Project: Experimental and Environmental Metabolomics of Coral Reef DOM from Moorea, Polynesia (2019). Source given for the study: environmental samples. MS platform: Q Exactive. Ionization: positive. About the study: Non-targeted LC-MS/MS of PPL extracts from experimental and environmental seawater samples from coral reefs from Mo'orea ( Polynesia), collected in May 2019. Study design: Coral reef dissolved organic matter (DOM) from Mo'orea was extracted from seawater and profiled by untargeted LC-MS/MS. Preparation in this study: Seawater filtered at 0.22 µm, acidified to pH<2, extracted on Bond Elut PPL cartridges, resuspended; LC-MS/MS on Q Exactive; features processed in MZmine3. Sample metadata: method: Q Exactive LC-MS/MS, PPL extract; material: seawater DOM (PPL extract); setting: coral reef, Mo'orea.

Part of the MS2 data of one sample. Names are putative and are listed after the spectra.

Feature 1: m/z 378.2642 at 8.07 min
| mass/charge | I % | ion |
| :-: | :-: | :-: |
| 343.1545 | 9 |  |
| 333.2057 | 18 | C20H29O4+ (C2H7N lost) |
| 315.2323 | 22 | C21H31O2+ (CH5NO2 lost) |
| 315.1959 | 88 | C20H27O3+ (C2H9NO lost) |
| 297.1853 | 100 | C20H25O2+ (C2H11NO2 lost) |
| 287.2015 | 12 | C19H27O2+ (C3H9NO2 lost) |
| 269.1903 | 33 | C19H25O+ (C3H11NO3 lost) |
| 251.1794 | 19 | C19H23+ (C3H13NO4 lost) |
| 215.1280 | 23 | C11H19O4+ (C11H17N lost) |
| 211.1483 | 9 |  |
| 161.0811 | 13 | C7H13O4+ |
| 143.0707 | 12 | C7H11O3+ |
| 133.1017 | 11 |  |
| 111.0442 | 14 | C6H7O2+ |
Feature 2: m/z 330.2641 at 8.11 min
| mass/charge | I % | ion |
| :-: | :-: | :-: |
| 253.1800 | 36 | C15H25O3+ (C3H11NO lost) |
| 235.1695 | 100 | C15H23O2+ (C3H13NO2 lost) |
| 217.1590 | 84 | C15H21O+ (C3H15NO3 lost) |
| 209.1538 | 19 |  |
| 199.1482 | 64 | C15H19+ (C3H17NO4 lost) |
| 177.1275 | 20 | C12H17O+ (C6H19NO3 lost) |
| 173.1327 | 67 | C13H17+ (C5H19NO4 lost) |
| 159.1170 | 84 | C12H15+ (C6H21NO4 lost) |
| 157.1013 | 26 | C12H13+ (C6H23NO4 lost) |
| 147.1169 | 20 | C11H15+ (C7H21NO4 lost) |
| 143.0857 | 19 | C11H11+ (C7H25NO4 lost) |
| 133.1013 | 21 |  |
| 119.0857 | 24 | C9H11+ |
| 85.0650 | 24 | C5H9O+ |
Feature 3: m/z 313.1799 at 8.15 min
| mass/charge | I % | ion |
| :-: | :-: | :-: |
| 313.1800 | 100 | C20H25O3+ precursor |
| 267.1746 | 11 | C19H23O+ (CH2O2 lost) |
| 252.1510 | 5 |  |
| 211.1119 | 6 | C15H15O+ (C5H10O2 lost) |
| 197.0961 | 4 | C14H13O+ (C6H12O2 lost) |
| 185.0961 | 43 | C13H13O+ (C7H12O2 lost) |
| 171.1169 | 2 |  |
| 169.1012 | 2 |  |
| 159.0806 | 64 | C11H11O+ (C9H14O2 lost) |
| 157.1014 | 5 | C12H13+ (C8H12O3 lost) |
| 145.0649 | 4 | C10H9O+ (C10H16O2 lost) |
| 131.0856 | 2 |  |
| 107.0856 | 1 |  |
| 95.0856 | 2 |  |

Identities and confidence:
1 (378.2642): The ion is C22H36NO4+.
2 (330.2641): Ion C18H36NO4+, likely [M+NH4]+ of C18H32O4; structure open. Confidence 0.90.
3 (313.1799): The ion is C20H25O3+. Class: Prenol lipids.
